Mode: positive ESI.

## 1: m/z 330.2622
73.0284 | 55.7 = C3H5O2+; 116.0705 | 9.8 = C5H10NO2+; 130.0862 | 3.2; 212.2373 | 13.4 = C14H30N+ (C4H6O4 lost); 258.2419 | 16.4 = C15H32NO2+ (C3H4O2 lost); 284.2579 | 80.5 = C17H34NO2+ (CH2O2 lost); 330.2632 | 100.0 = C18H36NO4+ precursor
Call: Ion formula C18H36NO4+; adduct and structure open. Likely class: Carboxylic acids and derivatives. Estimated probability 0.96. tR 346 s.

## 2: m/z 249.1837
67.0542 | 17.1 = C5H7+ (C11H18O2 lost); 79.0541 | 20.8 = C6H7+ (C10H18O2 lost); 81.0698 | 16.5 = C6H9+ (C10H16O2 lost); 84.9596 | 11.5; 93.0698 | 46.7 = C7H9+ (C9H16O2 lost); 95.0856 | 26.2 = C7H11+ (C9H14O2 lost); 107.0855 | 45.8 = C8H11+ (C8H14O2 lost); 109.1012 | 10.7 = C8H13+ (C8H12O2 lost); 121.1011 | 100.0 = C9H13+ (C7H12O2 lost); 125.9862 | 10.0; 133.1012 | 26.9 = C10H13+ (C6H12O2 lost); 135.1168 | 30.8 = C10H15+ (C6H10O2 lost); 137.0960 | 19.3 = C9H13O+ (C7H12O lost); 143.9969 | 10.2; 147.1166 | 11.2 = C11H15+ (C5H10O2 lost); 149.0119 | 18.1; 149.0959 | 13.6 = C10H13O+ (C6H12O lost); 152.0707 | 14.1; 184.9887 | 15.1; 213.1636 | 16.0 = C16H21+ (2 H2O lost); 231.1733 | 15.8 = C16H23O+ (H2O lost); 249.1846 | 87.4 = C16H25O2+ precursor
Call: Ion formula C16H25O2+; adduct and structure open. Estimated probability 1.00. tR 348 s.

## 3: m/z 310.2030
57.0703 | 12.9 = C4H9+; 71.0856 | 5.8 = C5H11+; 95.0858 | 3.0; 113.0710 | 4.2; 142.0170 | 31.8 = C2H8NO4S+ (C12H24 lost); 212.2371 | 14.4 = C14H30N+ (H2O4S lost); 212.7704 | 2.7; 228.0204 | 3.3; 230.2475 | 77.8 = C14H32NO+ (SO3 lost); 310.2045 | 100.0 = C14H32NO4S+ precursor
Call: Ion C14H32NO4S+, likely [M+H]+ of C14H31NO4S; structure open. Estimated probability 0.93. tR 350 s.

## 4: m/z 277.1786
79.0541 | 5.4 = C6H7+ (C11H18O3 lost); 81.0701 | 8.3 = C6H9+ (C11H16O3 lost); 93.0699 | 26.7 = C7H9+ (C10H16O3 lost); 107.0854 | 11.2 = C8H11+ (C9H14O3 lost); 109.1016 | 5.2 = C8H13+ (C9H12O3 lost); 115.0866 | 19.4; 120.1463 | 5.2; 121.1010 | 19.5 = C9H13+ (C8H12O3 lost); 133.1010 | 7.5 = C10H13+ (C7H12O3 lost); 135.1168 | 7.3 = C10H15+ (C7H10O3 lost); 147.1163 | 6.1 = C11H15+ (C6H10O3 lost); 149.0118 | 5.9; 149.1323 | 6.9 = C11H17+ (C6H8O3 lost); 175.0661 | 9.0; 193.0765 | 80.8; 193.9973 | 7.1; 194.9796 | 8.2; 213.9230 | 9.3; 216.0935 | 7.3; 219.0920 | 26.1; 235.1693 | 100.0 = C15H23O2+ (C2H2O lost); 277.1796 | 80.0 = C17H25O3+ precursor
Call: Ion formula C17H25O3+; adduct and structure open. Estimated probability 0.93. tR 352 s.
Possible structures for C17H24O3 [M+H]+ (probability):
CC(=O)OC=C(C)C1C(=O)CCC2=CCCC(C)C21C, p=0.11
CC(=O)OC=CC(C=O)=CCC1C(C)=CCCC1(C)C, p=0.08
CC(=O)OC=C1C(C=O)=CCC2C(C)(C)CCCC12C, p=0.07
C=C(COC(C)=O)C1CCC(C)C2CC(=O)C(C)=C2C1, p=0.06
none of these, p=0.68

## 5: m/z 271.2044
121.1012 | 6.2 = C9H13+ (C10H14O lost); 147.1166 | 4.6 = C11H15+ (C8H12O lost); 159.1170 | 5.0 = C12H15+ (C7H12O lost); 171.1170 | 7.6 = C13H15+ (C6H12O lost); 173.1322 | 4.0 = C13H17+ (C6H10O lost); 185.1326 | 5.7 = C14H17+ (C5H10O lost); 207.0210 | 10.8; 211.1473 | 9.1 = C16H19+ (C3H8O lost); 225.0313 | 6.2; 230.2478 | 7.8; 231.0555 | 3.8; 253.1947 | 86.9 = C19H25+ (H2O lost); 271.2055 | 100.0 = C19H27O+ precursor
Call: Ion formula C19H27O+; adduct and structure open. May be an in-source fragment. Estimated probability 1.00. tR 353 s.

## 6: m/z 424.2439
62.0602 | 10.8 = C2H8NO+; 109.1013 | 3.1; 252.2318 | 12.2 = C16H30NO+ (C3H9O6P lost); 283.2263 | 100.0 = C17H31O3+ (C2H8NO4P lost)
Call: LPE 14:1, C19H38NO7P, [M+H]+; lysophosphatidylethanolamine by its class-specific fragments. tR 359 s.

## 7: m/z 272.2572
83.0855 | 3.2; 104.0705 | 5.1 = C4H10NO2+ (C12H24 lost); 113.0708 | 17.8; 188.0242 | 4.4; 203.0601 | 3.4; 226.2527 | 100.0 = C15H32N+ (CH2O2 lost); 231.0550 | 6.1; 232.0145 | 5.3; 253.1948 | 3.3; 254.2474 | 7.3 = C16H32NO+ (H2O lost); 272.2580 | 20.6 = C16H34NO2+ precursor
Call: Ion C16H34NO2+, likely [M+H]+ of C16H33NO2; structure open. Likely class: Carboxylic acids and derivatives. Estimated probability 0.97. tR 359 s.

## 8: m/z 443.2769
81.0699 | 4.1 = C6H9+; 99.0441 | 13.3 = C5H7O2+; 121.1011 | 4.3 = C9H13+; 127.0390 | 5.6 = C6H7O3+; 133.1010 | 4.1 = C10H13+; 157.1012 | 6.2 = C12H13+; 251.1792 | 100.0 = C19H23+ (C8H16O5 lost); 269.1896 | 88.3 = C19H25O+ (C8H14O4 lost); 270.1970 | 9.2; 287.1993 | 8.9 = C19H27O2+ (C8H12O3 lost); 407.2565 | 6.9 = C27H35O3+ (2 H2O lost); 425.2685 | 6.4 = C27H37O4+ (H2O lost)
Call: Ion formula C27H39O5+; adduct and structure open. Estimated probability 1.00. tR 360 s.

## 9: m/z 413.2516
55.9587 | 5.3; 83.0492 | 100.0 = C5H7O+; 85.0285 | 9.6 = C4H5O2+; 115.0865 | 10.2; 147.1163 | 9.9 = C11H15+; 159.1167 | 7.0 = C12H15+; 177.1276 | 9.0 = C12H17O+; 182.9823 | 6.8; 193.1215 | 11.3 = C12H17O2+; 203.1075 | 7.8 = C13H15O2+; 209.1170 | 51.3 = C12H17O3+; 221.1155 | 21.4; 233.0256 | 6.9; 249.1844 | 8.3 = C16H25O2+ (C6H12O5 lost); 253.1942 | 30.0 = C19H25+ (C3H12O7 lost); 277.1794 | 49.4 = C17H25O3+ (C5H12O4 lost); 347.2214 | 11.4 = C21H31O4+ (CH6O3 lost); 395.2422 | 74.9 = C22H35O6+ (H2O lost)
Call: Ion formula C22H37O7+; adduct and structure open. Estimated probability 0.99. tR 361 s.

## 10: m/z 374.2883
72.0444 | 24.7 = C3H6NO+; 74.0601 | 8.2 = C3H8NO+; 76.0392 | 8.4 = C2H6NO2+; 81.0698 | 4.5 = C6H9+; 88.0392 | 15.3 = C3H6NO2+; 95.0854 | 4.7 = C7H11+; 113.0710 | 4.4; 114.0550 | 4.7 = C5H8NO2+; 118.0498 | 100.0 = C4H8NO3+; 187.0165 | 7.9; 260.0094 | 5.4; 292.2623 | 4.3 = C19H34NO+ (CH6O4 lost); 310.2738 | 5.8 = C19H36NO2+ (CH2O2 + H2O lost); 338.2678 | 6.7 = C20H36NO3+ (2 H2O lost); 356.2791 | 6.3 = C20H38NO4+ (H2O lost); 374.2899 | 6.8 = C20H40NO5+ precursor
Call: Ion C20H40NO5+, likely [M+H]+ of C20H39NO5; structure open. Estimated probability 0.87. tR 362 s.

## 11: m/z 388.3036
58.0655 | 8.2 = C3H8N+; 86.0600 | 37.8 = C4H8NO+; 88.0758 | 18.2 = C4H10NO+; 90.0551 | 8.0 = C3H8NO2+; 95.0854 | 3.0; 102.0550 | 10.2 = C4H8NO2+; 104.0705 | 6.9 = C4H10NO2+; 132.0655 | 100.0 = C5H10NO3+; 306.2782 | 3.3; 322.2749 | 3.5; 324.2891 | 12.7 = C20H38NO2+ (CH2O2 + H2O lost); 342.3004 | 7.3 = C20H40NO3+ (CH2O2 lost); 352.2831 | 3.5; 370.2949 | 7.5 = C21H40NO4+ (H2O lost); 388.3062 | 8.1 = C21H42NO5+ precursor
Call: Ion C21H42NO5+, likely [M+H]+ of C21H41NO5; structure open. Estimated probability 0.84. tR 365 s.

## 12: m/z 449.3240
109.0647 | 23.3 = C7H9O+; 147.1167 | 5.7 = C11H15+; 159.1166 | 3.2; 161.1325 | 6.4 = C12H17+; 255.2104 | 77.8 = C19H27+ (C8H18O5 lost); 271.2056 | 5.4 = C19H27O+ (C8H18O4 lost); 273.2209 | 100.0 = C19H29O+ (C8H16O4 lost); 289.2158 | 5.2 = C19H29O2+ (C8H16O3 lost); 431.3153 | 4.4 = C27H43O4+ (H2O lost)
Call: Ion formula C27H45O5+; adduct and structure open. Estimated probability 0.99. tR 365 s.

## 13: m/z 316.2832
70.0652 | 9.4 = C4H8N+; 88.0756 | 100.0 = C4H10NO+; 106.0861 | 19.9 = C4H12NO2+; 116.0705 | 3.6; 255.2314 | 43.5 = C16H31O2+ (C2H7NO lost); 316.2843 | 13.2 = C18H38NO3+ precursor
Call: Ion C18H38NO3+, likely [M+H]+ of C18H37NO3; structure open. Estimated probability 0.97. tR 366 s.
Possible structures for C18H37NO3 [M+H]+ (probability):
N,N-bis(2-hydroxyethyl)tetradecanamide, CCCCCCCCCCCCCC(=O)N(CCO)CCO, p=0.51
none of these, p=0.49

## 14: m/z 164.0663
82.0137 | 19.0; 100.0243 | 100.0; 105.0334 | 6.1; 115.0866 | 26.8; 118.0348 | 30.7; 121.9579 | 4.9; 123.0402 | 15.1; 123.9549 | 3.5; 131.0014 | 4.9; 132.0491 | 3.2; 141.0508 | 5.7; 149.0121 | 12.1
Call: Not annotated. tR 372 s.

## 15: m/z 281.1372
57.0338 | 12.3 = C3H5O+; 61.0286 | 9.3 = C2H5O2+; 69.0336 | 34.5 = C4H5O+; 81.0334 | 4.2 = C5H5O+; 83.0490 | 12.3 = C5H7O+ (C10H14O4 lost); 84.9596 | 12.7; 85.0284 | 12.5 = C4H5O2+ (C11H16O3 lost); 91.0390 | 8.1 = C3H7O3+ (C12H14O2 lost); 99.0439 | 3.5; 107.0855 | 41.6 = C8H11+ (C7H10O5 lost); 111.0440 | 10.3 = C6H7O2+ (C9H14O3 lost); 119.0855 | 6.2 = C9H11+ (C6H10O5 lost); 129.0545 | 8.8 = C6H9O3+ (C9H12O2 lost); 135.0803 | 100.0 = C9H11O+ (C6H10O4 lost); 147.0651 | 4.8 = C6H11O4+ (C9H10O lost); 199.0388 | 27.2; 217.0493 | 72.1; 235.0600 | 8.7; 240.0653 | 9.5
Call: Ion formula C15H21O5+; adduct and structure open. Estimated probability 0.99. tR 374 s.

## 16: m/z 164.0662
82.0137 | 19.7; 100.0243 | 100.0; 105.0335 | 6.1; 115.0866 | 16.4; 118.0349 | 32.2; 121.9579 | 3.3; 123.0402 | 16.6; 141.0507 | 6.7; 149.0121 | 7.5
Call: No annotation. tR 378 s.

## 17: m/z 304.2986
58.0655 | 9.6 = C3H8N+; 91.0542 | 32.4 = C7H7+; 113.0597 | 4.7; 212.2371 | 26.6 = C14H30N+ (C7H8 lost); 304.2994 | 100.0 = C21H38N+ precursor
Call: Benzododecinium, CCCCCCCCCCCC[N+](C)(C)Cc1ccccc1 or a close isomer (C21H38N, [M]+). Likely class: Benzene and substituted derivatives. Estimated probability 0.97. tR 379 s.
Possible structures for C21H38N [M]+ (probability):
Benzododecinium, CCCCCCCCCCCC[N+](C)(C)Cc1ccccc1, p=0.97
none of these, p=0.03

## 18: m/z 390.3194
58.0654 | 3.4; 73.9500 | 3.2; 83.0855 | 4.8 = C6H11+; 84.8871 | 3.6; 86.0600 | 35.0 = C4H8NO+; 88.0757 | 15.6 = C4H10NO+; 90.0549 | 7.5 = C3H8NO2+; 97.1008 | 4.2 = C7H13+; 102.0550 | 17.7 = C4H8NO2+; 104.0706 | 4.9 = C4H10NO2+; 132.0655 | 100.0 = C5H10NO3+; 171.0195 | 3.9; 194.2453 | 3.4; 220.9042 | 4.4; 290.2827 | 6.4; 302.1130 | 4.1; 326.3048 | 13.5 = C20H40NO2+ (CH2O2 + H2O lost); 344.3162 | 7.4 = C20H42NO3+ (CH2O2 lost); 372.3093 | 4.7 = C21H42NO4+ (H2O lost)
Call: Ion C21H44NO5+, likely [M+H]+ of C21H43NO5; structure open. Estimated probability 0.96. tR 380 s.
Possible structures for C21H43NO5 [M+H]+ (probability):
CCCCCCCCCCCCCCC(O)C(O)C(CO)NC(C)C(=O)O (in silico), p=0.18
none of these, p=0.82

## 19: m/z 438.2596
62.0603 | 9.0 = C2H8NO+; 83.0854 | 3.3; 266.2473 | 11.3 = C17H32NO+ (C3H9O6P lost); 297.2421 | 100.0 = C18H33O3+ (C2H8NO4P lost)
Call: Level 3: LPE 15:1 | C20H40NO7P | [M+H]+. tR 381 s.

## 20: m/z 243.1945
67.0543 | 10.2 = C5H7+ (C9H20O3 lost); 69.0699 | 25.9 = C5H9+ (C9H18O3 lost); 71.0492 | 100.0 = C4H7O+ (C10H20O2 lost); 81.0698 | 19.9 = C6H9+ (C8H18O3 lost); 83.0854 | 17.0 = C6H11+ (C8H16O3 lost); 85.0648 | 6.7 = C5H9O+ (C9H18O2 lost); 93.0698 | 7.5 = C7H9+ (C7H18O3 lost); 95.0854 | 23.7 = C7H11+ (C7H16O3 lost); 97.0648 | 7.3 = C6H9O+ (C8H18O2 lost); 97.1011 | 21.6 = C7H13+ (C7H14O3 lost); 99.0803 | 13.0 = C6H11O+ (C8H16O2 lost); 109.1011 | 37.1 = C8H13+ (C6H14O3 lost); 111.1167 | 16.2 = C8H15+ (C6H12O3 lost); 119.0855 | 7.3 = C9H11+ (C5H16O3 lost); 121.1011 | 38.3 = C9H13+ (C5H14O3 lost); 123.1167 | 31.6 = C9H15+ (C5H12O3 lost); 133.1011 | 16.4 = C10H13+ (C4H14O3 lost); 147.1169 | 8.7 = C11H15+ (C3H12O3 lost); 179.1792 | 18.0; 189.1635 | 27.9 = C14H21+ (3 H2O lost); 197.1902 | 9.1; 243.1950 | 15.8 = C14H27O3+ precursor
Call: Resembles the [M+H]+ spectrum of FA 18:2;O (m/z 297.2424); the precursor differs by -C4H6. Likely C14H26O3, observed as [M+H]+. The scaffold is a hypothesis. tR 381 s.

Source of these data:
Organism or sample type: Equus quagga boehmi
Acquired on: Q Exactive
Method: LC-MS/MS, Q Exactive, DDA
Material: feces
Extract: 50% methanol
Study: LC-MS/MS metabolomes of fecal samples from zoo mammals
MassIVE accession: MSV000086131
